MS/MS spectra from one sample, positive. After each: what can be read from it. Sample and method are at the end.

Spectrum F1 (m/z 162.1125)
162.113 <100> (C7H16NO3+ (precursor))
144.066 <1>
116.071 <3> (C5H10NO2+ loss of C2H6O)
103.039 <28> (C4H7O3+ loss of C3H9N)
102.092 <10> (C5H12NO+ loss of C2H4O2)
98.060 <2> (C5H8NO+ loss of C2H8O2)
85.029 <12> (C4H5O2+ loss of C3H11NO)
84.960 <3>
60.081 <21> (C3H10N+ loss of C4H6O3)
57.034 <2> (C3H5O+ loss of C4H11NO2)
Best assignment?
The ion is C7H16NO3+. Elutes at 1.3 min.

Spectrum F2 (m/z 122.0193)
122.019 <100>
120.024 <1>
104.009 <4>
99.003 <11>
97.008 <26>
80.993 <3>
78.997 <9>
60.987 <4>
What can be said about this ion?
No annotation. Elutes at 0.8 min.

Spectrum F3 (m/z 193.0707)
157.050 <30> (C7H9O4+ loss of 2 H2O)
147.065 <42> (C6H11O4+ loss of CH2O2)
139.039 <37> (C7H7O3+ loss of 3 H2O)
129.055 <100> (C6H9O3+ loss of CH2O2 + H2O)
111.044 <95> (C6H7O2+ loss of CH6O4)
95.049 <91> (C6H7O+ loss of CH6O5)
93.034 <20> (C6H5O+ loss of CH8O5)
83.049 <71> (C5H7O+ loss of C2H6O5)
69.034 <59> (C4H5O+ loss of C3H8O5)
67.055 <25> (C5H7+ loss of C2H6O6)
Annotation?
Neutral formula C7H12O6 ([M+H]+); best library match Quinic acid, SMILES O=C(O)C1(O)CC(O)C(O)C(O)C1. Elutes at 1.5 min.

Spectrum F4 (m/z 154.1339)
154.134 <100> (C8H16N3+ (precursor))
151.004 <2>
136.062 <14>
130.982 <17>
126.078 <58>
119.036 <3>
116.966 <4>
109.051 <5>
95.061 <83> (C5H7N2+ loss of C3H9N)
60.081 <18> (C3H10N+ loss of C5H6N2)
Annotation?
The ion is C8H16N3+. Possibly formed in the source. Elutes at 1.2 min.

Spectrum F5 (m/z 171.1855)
171.185 <11> (C10H23N2+ (precursor))
142.147 <10>
113.107 <7> (C6H13N2+ loss of C4H10)
100.112 <100> (C6H14N+ loss of C4H9N)
86.097 <5> (C5H12N+ loss of C5H11N)
72.081 <12> (C4H10N+ loss of C6H13N)
55.055 <5> (C4H7+ loss of C6H16N2)
Annotation?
The ion is C10H23N2+. Elutes at 0.5 min.

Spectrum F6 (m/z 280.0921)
280.092 <100> (C8H20NNaO6P+ (precursor))
243.091 <2>
221.019 <51> (C5H11NaO6P+ (piece *CCOP(=O)([O-])OCC(O)CO))
148.812 <2>
108.917 <2>
104.107 <40> (C5H14NO+ choline)
86.097 <13> (C5H12N+ loss of C3H8NaO6P)
What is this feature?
[M+Na]+ of C8H20NO6P: Glycero-3-phosphocholine, C[N+](C)(C)CCOP(=O)([O-])OCC(O)CO. Likely class: Glycerophospholipids. Elutes at 1.3 min.
Structure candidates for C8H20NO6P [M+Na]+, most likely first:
- 0.98 Glycero-3-phosphocholine, C[N+](C)(C)CCOP(=O)([O-])OCC(O)CO
- 0.02 none of these

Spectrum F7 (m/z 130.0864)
130.086 <33> (C6H12NO2+ (precursor))
97.008 <3>
84.081 <100> (C5H10N+ loss of CH2O2)
70.065 <28> (C4H8N+ loss of C2H4O2)
56.965 <3>
56.050 <2>
Which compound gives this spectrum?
Likely formula C6H11NO2 ([M+H]+, ion C6H12NO2+). Elutes at 1.6 min.
Structure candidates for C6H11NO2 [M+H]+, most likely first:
- 0.33 Pipecolic acid, O=C(O)C1CCCCN1
- 0.67 none of these

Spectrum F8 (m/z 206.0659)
206.066 <10> (C7H12NO6+ (precursor))
160.061 <100> (C6H10NO4+ loss of CH2O2)
146.972 <2>
146.045 <14> (C5H8NO4+ loss of C2H4O2)
142.050 <18> (C6H8NO3+ loss of CH2O2 + H2O)
114.055 <33> (C5H8NO2+ loss of C2H4O4)
100.039 <22> (C4H6NO2+ loss of C3H6O4)
72.044 <2>
70.065 <11> (C4H8N+ loss of C3H4O6)
What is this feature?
Likely formula C7H11NO6 ([M+H]+, ion C7H12NO6+). Elutes at 1.4 min.

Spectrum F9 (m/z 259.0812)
259.081 <32> (C11H15O7+ (precursor))
127.039 <13> (C6H7O3+ loss of C5H8O4)
109.029 <80> (C6H5O2+ loss of C5H10O5)
105.110 <22>
104.107 <16>
99.044 <27> (C5H7O2+ loss of C6H8O5)
97.029 <100> (C5H5O2+ loss of C6H10O5)
81.034 <80> (C5H5O+ loss of C6H10O6)
69.034 <92> (C4H5O+ loss of C7H10O6)
53.039 <13> (C4H5+)
What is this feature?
The ion is C11H15O7+. Elutes at 1.3 min.

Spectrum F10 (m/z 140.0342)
140.034 <100> (C6H6NO3+ (precursor))
129.979 <3>
116.966 <25>
112.039 <90> (C5H6NO2+ loss of CO)
111.968 <4>
94.029 <3>
80.945 <3>
70.942 <3>
56.965 <4>
What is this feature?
Likely formula C6H5NO3 ([M+H]+, ion C6H6NO3+). Elutes at 2.7 min.
Structure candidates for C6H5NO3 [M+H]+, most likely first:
- 0.06 6-oxo-1H-pyridine-2-carboxylic acid, O=C(O)c1cccc(=O)[nH]1
- 0.04 5-Hydroxypicolinic acid, O=C(O)c1ccc(O)cn1
- 0.90 none of these

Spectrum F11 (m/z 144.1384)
144.138 <100> (C8H18NO+ (precursor))
117.980 <4>
116.972 <7>
100.112 <20> (C6H14N+ loss of C2H4O)
98.096 <5> (C6H12N+ loss of C2H6O)
84.960 <13>
74.097 <4> (C4H12N+ loss of C4H6O)
72.081 <18> (C4H10N+ loss of C4H8O)
58.065 <7> (C3H8N+ loss of C5H10O)
50.068 <4>
Which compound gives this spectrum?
The ion is C8H18NO+. Elutes at 0.5 min.

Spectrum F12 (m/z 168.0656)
168.066 <77> (C8H10NO3+ (precursor))
142.041 <2>
140.034 <100> (C6H6NO3+ loss of C2H4)
122.024 <5> (C6H4NO2+ loss of C2H6O)
112.040 <67> (C5H6NO2+ loss of C3H4O)
94.958 <3>
94.029 <3>
70.953 <2>
63.047 <2>
What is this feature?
Likely formula C8H9NO3 ([M+H]+, ion C8H10NO3+). Elutes at 2.4 min.

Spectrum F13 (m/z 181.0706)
181.072 <16> (C6H13O6+ (precursor))
127.039 <3> (C6H7O3+ loss of 3 H2O)
109.029 <73> (C6H5O2+ loss of H8O4)
99.044 <4> (C5H7O2+ loss of CH6O4)
85.029 <16> (C4H5O2+ loss of C2H8O4)
81.034 <100> (C5H5O+ loss of CH8O5)
69.034 <13> (C4H5O+ loss of C2H8O5)
65.096 <4>
53.039 <4>
Annotation?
Formula C6H12O6, ion [M+H]+. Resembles myo-Inositol (OC1C(O)C(O)C(O)C(O)C1O) but not peak for peak; possibly an isomer. Elutes at 1.3 min.

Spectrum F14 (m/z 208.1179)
208.118 <14> (C8H18NO5+ (precursor))
190.108 <100> (C8H16NO4+ loss of H2O)
172.097 <6> (C8H14NO3+ loss of 2 H2O)
124.076 <3>
112.076 <2>
100.076 <11> (C5H10NO+ loss of C3H8O4)
88.076 <5> (C4H10NO+ loss of C4H8O4)
86.060 <2>
85.029 <3>
58.066 <16> (C3H8N+ loss of C5H10O5)
Identity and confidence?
Likely formula C8H17NO5 ([M+H]+, ion C8H18NO5+). Elutes at 1.3 min.

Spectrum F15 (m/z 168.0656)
168.065 <92> (C8H10NO3+ (precursor))
144.997 <8>
140.034 <100> (C6H6NO3+ loss of C2H4)
112.039 <73> (C5H6NO2+ loss of C3H4O)
96.044 <3>
94.029 <3>
Which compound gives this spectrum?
Likely formula C8H9NO3 ([M+H]+, ion C8H10NO3+). Likely class: Pyridines and derivatives. Elutes at 1.5 min.

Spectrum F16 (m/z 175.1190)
175.119 <83> (C6H15N4O2+ (precursor))
158.093 <11> (C6H12N3O2+ loss of NH3)
144.966 <4>
130.098 <15> (C5H12N3O+ loss of CH3NO)
130.032 <11>
116.071 <31> (C5H10NO2+ (piece *CCCC(N)C(=O)O))
88.021 <10>
72.081 <5> (C4H10N+ loss of C2H5N3O2)
70.065 <100> (C4H8N+ loss of C2H7N3O2)
60.056 <39>
What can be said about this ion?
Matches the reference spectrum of Arginine. Formula C6H14N4O2, ion [M+H]+, structure N=C(N)NCCCC(N)C(=O)O. Elutes at 1.3 min.

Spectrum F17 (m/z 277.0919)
259.082 <13> (C11H15O7+ loss of H2O)
241.070 <7> (C11H13O6+ loss of 2 H2O)
127.039 <8> (C6H7O3+ loss of C5H10O5)
115.039 <8> (C5H7O3+ loss of C6H10O5)
109.029 <36> (C6H5O2+ loss of C5H12O6)
97.029 <100> (C5H5O2+ loss of C6H12O6)
85.028 <6> (C4H5O2+ loss of C7H12O6)
81.034 <38> (C5H5O+ loss of C6H12O7)
69.034 <60> (C4H5O+)
53.039 <4>
Best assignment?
The ion is C11H17O8+. Elutes at 1.3 min.

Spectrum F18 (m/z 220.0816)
220.082 <42> (C8H14NO6+ (precursor))
174.076 <100> (C7H12NO4+ loss of CH2O2)
156.066 <45> (C7H10NO3+ loss of CH2O2 + H2O)
128.071 <24> (C6H10NO2+ loss of C2H4O4)
110.060 <24> (C6H8NO+ loss of C2H6O5)
85.029 <8> (C4H5O2+ loss of C4H9NO4)
84.045 <34> (C4H6NO+ loss of C4H8O5)
82.065 <46> (C5H8N+ loss of C3H6O6)
Which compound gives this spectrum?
Level 2: C8H13NO6 | [M+H]+ | O=C(O)CCC(NC(C)C(=O)O)C(=O)O. Elutes at 1.5 min.

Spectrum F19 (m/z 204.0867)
204.087 <100> (C8H14NO5+ (precursor))
180.965 <7>
178.970 <12>
158.081 <29> (C7H12NO3+ loss of CH2O2)
118.086 <13> (C5H12NO2+ loss of C3H2O3)
114.055 <22> (C5H8NO2+ loss of C3H6O3)
103.039 <15> (C4H7O3+ loss of C4H7NO2)
85.028 <7> (C4H5O2+ loss of C4H9NO3)
70.065 <21> (C4H8N+ loss of C4H6O5)
57.034 <6> (C3H5O+ loss of C5H9NO4)
Which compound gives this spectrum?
The ion is C8H14NO5+. Elutes at 1.4 min.

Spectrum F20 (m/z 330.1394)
277.091 <28> (C11H17O8+ loss of 2 H2O + NH3)
259.081 <36> (C11H15O7+ loss of H9NO3)
181.071 <100> (C6H13O6+ loss of C5H11NO4)
133.050 <20> (C5H9O4+ loss of C6H15NO6)
109.029 <39> (C6H5O2+)
97.029 <32> (C5H5O2+)
85.029 <18> (C4H5O2+)
81.034 <49> (C5H5O+)
73.029 <36> (C3H5O2+)
69.034 <27> (C4H5O+)
Annotation?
Likely formula C11H20O10 ([M+NH4]+, ion C11H24NO10+). Likely class: Organooxygen compounds. Elutes at 1.3 min.
Structure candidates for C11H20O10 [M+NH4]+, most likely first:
- 0.30 Vicianose, OC1COC(OCC2OC(O)C(O)C(O)C2O)C(O)C1O
- 0.15 2-O-(beta-Arabinopyranosyl)-myoinositol, OC1COC(OC2C(O)C(O)C(O)C(O)C2O)C(O)C1O
- 0.55 none of these

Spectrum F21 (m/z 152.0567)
152.057 <100> (C5H6N5O+ (precursor))
135.030 <14> (C5H3N4O+ loss of NH3)
134.046 <1> (C5H4N5+ loss of H2O)
128.046 <4>
110.035 <10> (C4H4N3O+ loss of CH2N2)
109.051 <2> (C4H5N4+ loss of HNCO)
Which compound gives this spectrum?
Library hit: guanine; C5H5N5O; [M+H]+; Nc1nc(=O)c2[nH]cnc2[nH]1. Elutes at 2.2 min.

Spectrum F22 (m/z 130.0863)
130.086 <31> (C6H12NO2+ (precursor))
107.001 <7>
102.022 <6>
97.008 <19>
88.953 <5>
84.081 <100> (C5H10N+ loss of CH2O2)
84.045 <52> (C4H6NO+ loss of C2H6O)
84.012 <5>
78.997 <5>
70.065 <19> (C4H8N+ loss of C2H4O2)
Which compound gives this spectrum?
Likely formula C6H11NO2 ([M+H]+, ion C6H12NO2+). Likely class: Carboxylic acids and derivatives. Elutes at 2.3 min.
Structure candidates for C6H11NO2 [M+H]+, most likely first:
- 0.29 Pipecolic acid, O=C(O)C1CCCCN1
- 0.71 none of these

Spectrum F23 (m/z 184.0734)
184.076 <89>
178.969 <3>
125.000 <45> (C2H6O4P+ loss of C3H9N)
104.107 <100> (C5H14NO+ loss of HPO3)
98.984 <12> (H4O4P+ loss of C5H11N)
86.097 <53> (C5H12N+ loss of H3PO4)
71.073 <7>
60.081 <21> (C3H10N+ loss of C2H5O4P)
What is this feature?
Tentative: Phosphocholine (C5H15NO4P, [M]+), C[N+](C)(C)CCOP(=O)(O)O, or a close isomer. Elutes at 1.4 min.

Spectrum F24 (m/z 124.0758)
124.076 <100> (C7H10NO+ (precursor))
122.019 <4>
97.008 <2>
96.045 <57> (C5H6NO+ loss of C2H4)
80.050 <14> (C5H6N+ loss of C2H4O)
78.997 <1>
78.034 <1>
Best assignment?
The ion is C7H10NO+. Elutes at 2.3 min.
Structure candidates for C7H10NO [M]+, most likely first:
- 0.23 1-ethylpyridin-1-ium-3-ol, CC[n+]1cccc(O)c1
- 0.77 none of these

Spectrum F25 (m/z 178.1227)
178.123 <100> (C11H16NO+ (precursor))
119.049 <45> (C8H7O+ loss of C3H9N)
113.964 <5>
91.054 <51> (C7H7+ loss of C4H9NO)
88.022 <1>
59.073 <2>
58.066 <21> (C3H8N+ loss of C8H8O)
What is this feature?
The ion is C11H16NO+. Elutes at 2.4 min.
Structure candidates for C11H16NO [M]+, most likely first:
- 0.34 (3-formylphenyl)methyl-trimethylazanium, C[N+](C)(C)Cc1cccc(C=O)c1
- 0.27 (2-formylphenyl)methyl-trimethylazanium, C[N+](C)(C)Cc1ccccc1C=O
- 0.16 trimethyl(phenacyl)azanium, C[N+](C)(C)CC(=O)c1ccccc1
- 0.04 (4-formylphenyl)methyl-trimethylazanium, C[N+](C)(C)Cc1ccc(C=O)cc1
- 0.19 none of these

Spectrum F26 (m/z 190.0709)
172.060 <2> (C7H10NO4+ loss of H2O)
148.061 <22> (C5H10NO4+ loss of C2H2O)
144.066 <4> (C6H10NO3+ loss of CH2O2)
130.050 <100> (C5H8NO3+ (piece *CC(NC(C)=O)C(=O)O))
102.055 <21> (C4H8NO2+ loss of C3H4O3)
84.045 <84> (C4H6NO+ loss of C3H6O4)
What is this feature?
Putatively N-acetyl-dl-glutamic acid (C7H11NO5, [M+H]+): CC(=O)NC(CCC(=O)O)C(=O)O. Elutes at 3.0 min.

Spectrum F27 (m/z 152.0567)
152.057 <100> (C5H6N5O+ (precursor))
135.030 <19> (C5H3N4O+ loss of NH3)
128.045 <2>
110.035 <12> (C4H4N3O+ loss of CH2N2)
109.051 <1> (C4H5N4+ loss of HNCO)
82.040 <1>
Best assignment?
The ion is C5H6N5O+. Likely class: Imidazopyrimidines. Elutes at 1.5 min.

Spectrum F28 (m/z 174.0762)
174.076 <34> (C7H12NO4+ (precursor))
128.071 <33> (C6H10NO2+ loss of CH2O2)
125.901 <2>
114.055 <100> (C5H8NO2+ loss of C2H4O2)
86.060 <35> (C4H8NO+ loss of C3H4O3)
68.050 <2>
56.050 <4> (C3H6N+ loss of C4H6O4)
What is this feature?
The ion is C7H12NO4+. Elutes at 1.4 min.

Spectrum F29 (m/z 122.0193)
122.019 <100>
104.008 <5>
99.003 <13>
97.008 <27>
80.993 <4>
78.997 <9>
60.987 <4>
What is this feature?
Unknown. Elutes at 3.1 min.

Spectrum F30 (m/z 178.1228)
178.123 <100> (C11H16NO+ (precursor))
172.952 <2>
159.969 <2>
131.975 <2>
129.954 <2>
119.049 <51> (C8H7O+ loss of C3H9N)
113.964 <6>
91.054 <61> (C7H7+ loss of C4H9NO)
72.937 <2>
58.066 <21> (C3H8N+ loss of C8H8O)
Identity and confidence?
The ion is C11H16NO+. Elutes at 2.0 min.
Structure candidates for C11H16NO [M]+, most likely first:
- 0.34 (3-formylphenyl)methyl-trimethylazanium, C[N+](C)(C)Cc1cccc(C=O)c1
- 0.27 (2-formylphenyl)methyl-trimethylazanium, C[N+](C)(C)Cc1ccccc1C=O
- 0.16 trimethyl(phenacyl)azanium, C[N+](C)(C)CC(=O)c1ccccc1
- 0.04 (4-formylphenyl)methyl-trimethylazanium, C[N+](C)(C)Cc1ccc(C=O)cc1
- 0.19 none of these

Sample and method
Source: Camellia sinensis
MS platform: Thermo Q-Exactive Focus
Treatment: Liubao tea
Factory: Guangxi Wuzhou Maosheng Tea Industry Co. Ltd
Material: dark tea leaves
Time: 6 years storage
Title: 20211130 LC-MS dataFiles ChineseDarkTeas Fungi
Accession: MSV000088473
